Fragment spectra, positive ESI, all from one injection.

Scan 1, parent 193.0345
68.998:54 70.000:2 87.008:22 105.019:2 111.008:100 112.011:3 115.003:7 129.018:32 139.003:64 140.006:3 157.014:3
Citric acid, C6H8O7, [M+H]+, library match (level 2). SMILES O=C(O)CC(O)(CC(=O)O)C(=O)O. Class: Organic acids and derivatives > Carboxylic acids and derivatives. Retention 25 s.
Peak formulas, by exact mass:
68.998 C3HO2+
87.008 C3H3O3+
111.008 C5H3O3+
115.003 C4H3O4+
129.018 C5H5O4+

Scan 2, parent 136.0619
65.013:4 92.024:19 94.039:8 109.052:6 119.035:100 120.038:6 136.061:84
The ion is C5H6N5+. Class: Imidazopyrimidines. Retention 38 s.
Peak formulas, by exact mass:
92.024 C4H2N3+
94.039 C4H4N3+
109.052 C4H5N4+
119.035 C5H3N4+
136.061 C5H6N5+ precursor

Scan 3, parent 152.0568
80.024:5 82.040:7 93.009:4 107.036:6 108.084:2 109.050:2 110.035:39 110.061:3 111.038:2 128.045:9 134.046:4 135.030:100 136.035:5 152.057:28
[M+H]+ of guanine (C5H5N5O); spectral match. Nc1nc(=O)c2[nH]cnc2[nH]1 Could also be Isoguanine (Nc1nc(=O)[nH]c2nc[nH]c12). Class: Organoheterocyclic compounds / Imidazopyrimidines. Retention 40 s.
Peak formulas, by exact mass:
109.050 C4H5N4+
110.035 C4H4N3O+
134.046 C5H4N5+
135.030 C5H3N4O+
152.057 C5H6N5O+ precursor

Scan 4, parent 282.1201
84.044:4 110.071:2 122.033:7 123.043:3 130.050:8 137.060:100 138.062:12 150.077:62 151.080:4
The ion is C11H16N5O4+. Class: Purine nucleosides. Retention 50 s.
Peak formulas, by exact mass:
130.050 C5H8NO3+
137.060 C8H9O2+
150.077 C6H8N5+

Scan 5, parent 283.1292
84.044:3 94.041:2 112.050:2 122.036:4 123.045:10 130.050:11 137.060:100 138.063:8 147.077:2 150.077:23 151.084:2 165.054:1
Likely formula C13H18N2O5 ([M+H]+, ion C13H19N2O5+). Class: Carboxylic acids and derivatives. Retention 51 s.
Structure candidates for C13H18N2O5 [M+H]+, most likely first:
COc1cc(CNC(CCC(N)=O)C(=O)O)ccc1O 13%
COc1cc(CNC(=O)CCC(N)C(=O)O)ccc1O (in silico) 6%
not listed 81%
Peak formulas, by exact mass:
123.045 C7H7O2+
130.050 C5H8NO3+
137.060 C8H9O2+
150.077 C5H12NO4+

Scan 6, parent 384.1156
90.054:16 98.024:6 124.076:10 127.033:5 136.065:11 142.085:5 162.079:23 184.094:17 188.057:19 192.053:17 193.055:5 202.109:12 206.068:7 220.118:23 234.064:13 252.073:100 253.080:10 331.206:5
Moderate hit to S-N6-succinyladenosine, C(O)C1OC(n2cnc3c(NC(CC(=O)O)C(=O)O)ncnc32)C(O)C1O; C14H17N5O8 as [M+H]+. The formula is firmer than the structure. (Purine nucleosides). Retention 74 s.
Peak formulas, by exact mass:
162.079 C9H10N2O+•
188.057 C8H6N5O+
192.053 C9H8N2O3+•
206.068 C8H8N5O2+
234.064 C11H10N2O4+•
252.073 C9H10N5O4+

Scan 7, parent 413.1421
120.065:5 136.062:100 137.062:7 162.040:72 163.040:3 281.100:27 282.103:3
Putatively N6-Threonylcarbamoyladenosine (C15H20N6O8, [M+H]+): CC(O)C(NC(=O)Nc1ncnc2c1ncn2C1OC(CO)C(O)C1O)C(=O)O Stereochemistry is not determined. Compound class: Nucleosides, nucleotides, and analogues / Purine nucleosides. Retention 179 s.
Peak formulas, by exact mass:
120.065 C4H10NO3+
136.062 C5H6N5+ protonated adenine
281.100 C10H13N6O4+

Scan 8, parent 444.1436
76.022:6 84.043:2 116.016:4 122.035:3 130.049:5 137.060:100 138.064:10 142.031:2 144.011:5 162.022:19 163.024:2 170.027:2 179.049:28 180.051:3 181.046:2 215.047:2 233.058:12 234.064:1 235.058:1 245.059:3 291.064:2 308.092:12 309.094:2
C18H25N3O8S, [M+H]+, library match (level 2). SMILES COc1cc(CNC(CCC(=O)NC(CS)C(=O)NCC(=O)O)C(=O)O)ccc1O. Retention 184 s.
Peak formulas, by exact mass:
76.022 C2H6NS+
116.016 C4H6NOS+
122.035 C5H4N3O+
130.049 C5H8NO3+
137.060 C8H9O2+
144.011 C5H6NO2S+
162.022 C5H8NO3S+
170.027 C7H8NO2S+
291.064 C10H15N2O6S+
308.092 C10H18N3O6S+

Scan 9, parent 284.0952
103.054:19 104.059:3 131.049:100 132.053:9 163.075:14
The ion is C13H18NO4S+. Class: Carboxylic acids and derivatives. Retention 197 s.
Peak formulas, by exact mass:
103.054 C8H7+
131.049 C9H7O+
163.075 C10H11O2+

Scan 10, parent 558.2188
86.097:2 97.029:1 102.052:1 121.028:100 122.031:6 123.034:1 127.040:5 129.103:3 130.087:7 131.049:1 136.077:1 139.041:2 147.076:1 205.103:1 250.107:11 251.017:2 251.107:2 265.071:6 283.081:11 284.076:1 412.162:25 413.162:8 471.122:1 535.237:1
The ion is C25H36NO13+. Class: Organooxygen compounds. Retention 207 s.
Peak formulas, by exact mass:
121.028 C7H5O2+
127.040 C6H7O3+
130.087 C6H12NO2+
250.107 C13H16NO4+
265.071 C13H13O6+
283.081 C13H15O7+

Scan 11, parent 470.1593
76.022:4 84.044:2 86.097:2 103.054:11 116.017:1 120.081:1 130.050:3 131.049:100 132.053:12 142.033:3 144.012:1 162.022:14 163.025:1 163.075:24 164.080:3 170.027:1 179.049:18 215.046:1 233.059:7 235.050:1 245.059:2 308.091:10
Likely formula C20H27N3O8S ([M+H]+, ion C20H28N3O8S+). Class: Carboxylic acids and derivatives. Retention 213 s.
Structure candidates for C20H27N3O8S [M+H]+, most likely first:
COc1cc(C=CCSCC(NC(=O)CCC(N)C(=O)O)C(=O)NCC(=O)O)ccc1O 23%
COc1cc(C=CCNC(CCC(=O)NC(CS)C(=O)NCC(=O)O)C(=O)O)ccc1O (in silico) 5%
not listed 72%
Peak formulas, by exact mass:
103.054 C8H7+
131.049 C9H7O+
162.022 C5H8NO3S+
163.075 C10H11O2+

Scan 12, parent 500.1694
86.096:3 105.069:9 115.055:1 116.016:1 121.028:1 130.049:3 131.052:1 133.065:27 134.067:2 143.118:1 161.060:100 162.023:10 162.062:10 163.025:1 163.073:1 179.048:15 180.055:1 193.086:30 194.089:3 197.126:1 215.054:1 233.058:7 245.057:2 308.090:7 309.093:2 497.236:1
Likely formula C21H29N3O9S ([M+H]+, ion C21H30N3O9S+). Class: Carboxylic acids and derivatives. Retention 213 s.
Structure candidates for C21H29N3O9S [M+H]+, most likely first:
S-sinapylglutathione, COc1cc(C=CCSCC(NC(=O)CCC(N)C(=O)O)C(=O)NCC(=O)O)cc(OC)c1O 43%
sinapyl-glutathione, COc1cc(C=CCNC(CCC(=O)NC(CS)C(=O)NCC(=O)O)C(=O)O)cc(OC)c1O 6%
not listed 51%
Peak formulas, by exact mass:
105.069 C8H9+
133.065 C9H9O+
161.060 C10H9O2+
162.023 C5H8NO3S+
193.086 C11H13O3+
308.090 C10H18N3O6S+

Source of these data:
Source given for the study: food metagenome
Mass spectrometer: maXis
Preparation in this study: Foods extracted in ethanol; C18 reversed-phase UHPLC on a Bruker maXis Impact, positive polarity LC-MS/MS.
Material: food
Extract: ethanol
Method: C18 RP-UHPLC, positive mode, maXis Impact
Dose: 10x dilution
Data set: FOOD Project - Plate 1
